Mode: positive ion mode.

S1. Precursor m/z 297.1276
91.054: 23; 105.034: 975 <C7H5O+>; 191.085: 151 <C15H11+>; 219.080: 149 <C16H11O+ loss of C6H6>; 269.132: 88 <C21H17+ loss of CO>; 279.117: 65 <C22H15+ loss of H2O>; 297.127: 1000 <precursor>
Result: The ion is C22H17O+. RT 8.6 min.
Candidates, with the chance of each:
  O=C(C(=C=Cc1ccccc1)c1ccccc1)c1ccccc1 as [M+H]+ (in silico) 7%
  4-hydroxy-1,4,4-triphenylbut-2-en-1-one, O=C(C=CC(O)(c1ccccc1)c1ccccc1)c1ccccc1 as [M+H-H2O]+ 6%
  something else 87%

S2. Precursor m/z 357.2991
91.054: 100 <C7H7+>; 100.904: 42; 105.033: 876 <C7H5O+>; 115.039: 1000 <C5H7O3+>; 117.070: 56 <C9H9+>; 133.050: 40; 167.084: 52; 217.101: 227; 287.005: 184; 319.004: 55
Result: C21H41O4+; most likely C21H40O4 as [M+H]+. No structure assigned. Class: Fatty Acyls. RT 11.3 min.

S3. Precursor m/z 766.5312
117.091: 33; 121.065: 149 <C8H9O+>; 131.070: 84 <C6H11O3+>; 133.086: 1000 <C6H13O3+>; 135.081: 25; 147.080: 137 <C10H11O+>; 149.096: 81 <C10H13O+>; 163.112: 38; 165.091: 151 <C10H13O2+>; 175.096: 54 <C8H15O4+>; 177.112: 188 <C8H17O4+>; 191.107: 44 <C12H15O2+>; 193.122: 40; 209.116: 52 <C12H17O3+>; 211.133: 34; 221.138: 25; 245.190: 23; 247.205: 550 <C17H27O+>; 273.221: 77 <C19H29O+>; 289.252: 33; 291.231: 702 <C19H31O2+>; 327.175: 25; 335.258: 33; 668.473: 214 <C37H66NO9+ loss of C2H10O4>
Result: The ion is C39H76NO13+. Class: Phenol ethers. RT 13.8 min.

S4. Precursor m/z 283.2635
95.085: 472 <C7H11+>; 97.101: 274 <C7H13+>; 99.080: 76 <C6H11O+>; 104.993: 108; 107.085: 101 <C8H11+>; 109.101: 514 <C8H13+>; 111.116: 161 <C8H15+>; 121.101: 263 <C9H13+>; 123.116: 390 <C9H15+>; 133.086: 191; 135.117: 289 <C10H15+>; 137.132: 244 <C10H17+>; 141.128: 109 <C9H17O+>; 149.133: 150 <C11H17+>; 151.148: 111 <C11H19+>; 153.126: 91; 163.148: 258; 177.164: 182; 225.985: 67; 228.980: 69; 247.243: 231; 247.807: 71; 265.214: 261; 267.017: 130; 283.263: 1000 <precursor>
Result: The ion is C18H35O2+. RT 14.1 min.

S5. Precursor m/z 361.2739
91.054: 338 <C7H7+>; 93.070: 285 <C7H9+>; 95.086: 354 <C7H11+>; 97.065: 100 <C6H9O+>; 105.070: 307 <C8H9+>; 107.086: 206 <C8H11+>; 109.101: 156 <C8H13+>; 117.070: 180 <C9H9+>; 119.085: 510 <C9H11+>; 121.101: 252 <C9H13+>; 123.080: 93 <C8H11O+>; 123.117: 59 <C9H15+>; 129.018: 155; 129.055: 408 <C6H9O3+>; 129.070: 86 <C10H9+>; 131.085: 165 <C10H11+>; 133.101: 337 <C10H13+>; 135.116: 111 <C10H15+>; 145.101: 120 <C11H13+>; 147.117: 140 <C11H15+>; 149.023: 89 <C8H5O3+>; 149.132: 61 <C11H17+>; 157.101: 139 <C12H13+>; 159.117: 65 <C12H15+>; 161.132: 121 <C12H17+>; 163.148: 56 <C12H19+>; 171.116: 107 <C13H15+>; 175.148: 103 <C13H19+>; 185.080: 72; 185.132: 67 <C14H17+>; 187.148: 56 <C14H19+>; 189.164: 58 <C14H21+>; 203.179: 309 <C15H23+>; 269.226: 213 <C20H29+ loss of C3H8O3>; 287.236: 103 <C20H31O+ loss of C3H6O2>; 361.273: 1000 <precursor>
Result: The ion is C23H37O3+. RT 14.6 min.

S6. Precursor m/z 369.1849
106.086: 48; 149.044: 31; 203.085: 161 <C16H11+>; 204.093: 26; 235.075: 557 <C16H11O2+>; 291.137: 1000 <C20H19O2+ loss of C6H6>; 313.122: 762 <C22H17O2+ loss of C4H8>; 327.077: 398; 369.184: 874 <precursor>
Result: Best ion formula, uncertain: C26H25O2+. RT 14.7 min.

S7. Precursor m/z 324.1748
91.054: 28; 156.081: 21; 181.101: 21; 232.112: 887 <C17H14N+ loss of C7H8>; 233.120: 587 <C17H15N+•>; 324.174: 1000 <precursor>
Result: The ion is C24H22N+. RT 14.8 min.

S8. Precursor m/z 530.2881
91.054: 142 <C7H7+>; 93.070: 63 <C7H9+>; 95.086: 87 <C7H11+>; 103.039: 1000 <C4H7O3+>; 105.070: 94 <C8H9+>; 107.086: 87 <C8H11+>; 109.101: 52 <C8H13+>; 117.070: 47 <C9H9+>; 119.085: 209 <C9H11+>; 121.101: 81 <C9H13+>; 123.080: 27; 129.070: 28; 131.086: 95 <C10H11+>; 133.101: 142 <C10H13+>; 135.117: 43 <C10H15+>; 143.086: 42 <C11H11+>; 145.101: 54 <C11H13+>; 147.117: 82 <C11H15+>; 149.132: 22; 157.049: 249 <C7H9O4+>; 157.101: 81 <C12H13+>; 159.117: 24; 161.133: 38; 163.149: 23; 171.117: 51 <C13H15+>; 175.148: 29; 185.132: 48 <C14H17+>; 189.163: 25; 203.179: 235 <C15H23+>; 225.111: 53; 244.058: 29; 269.226: 125 <C20H29+>; 330.279: 107 <C22H36NO+>; 387.290: 37; 388.290: 23; 389.267: 539 <C24H37O4+>
Result: C26H45NO8P+; most likely C26H44NO8P as [M+H]+. No structure assigned. Class: Glycerophospholipids. RT 15.3 min.
Candidates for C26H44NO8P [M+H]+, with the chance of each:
  CCCCCC=CCC=CCC=CCC=CCCCC(=O)OCC(COP(=O)(O)OCCN)OC=O (in silico) 7%
  CCCCCC=CCC=CCC=CCC=CCCCC(=O)OC(COC=O)COP(=O)(O)OCCN (in silico) 6%
  something else 87%

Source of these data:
Sample origin: Homo sapiens
Instrument: LTQ Orbitrap Velos
Study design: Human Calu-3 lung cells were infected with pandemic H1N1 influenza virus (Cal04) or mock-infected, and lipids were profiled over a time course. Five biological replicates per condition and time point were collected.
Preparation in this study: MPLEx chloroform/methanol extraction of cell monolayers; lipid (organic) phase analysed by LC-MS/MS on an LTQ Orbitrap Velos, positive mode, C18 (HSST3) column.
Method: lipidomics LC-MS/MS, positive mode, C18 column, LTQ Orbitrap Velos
Strain: Calu-3
Extract: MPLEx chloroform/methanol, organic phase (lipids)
Treatment: mock infection
Time: 0 h
Material: cultured lung cells, lipid extract
Study: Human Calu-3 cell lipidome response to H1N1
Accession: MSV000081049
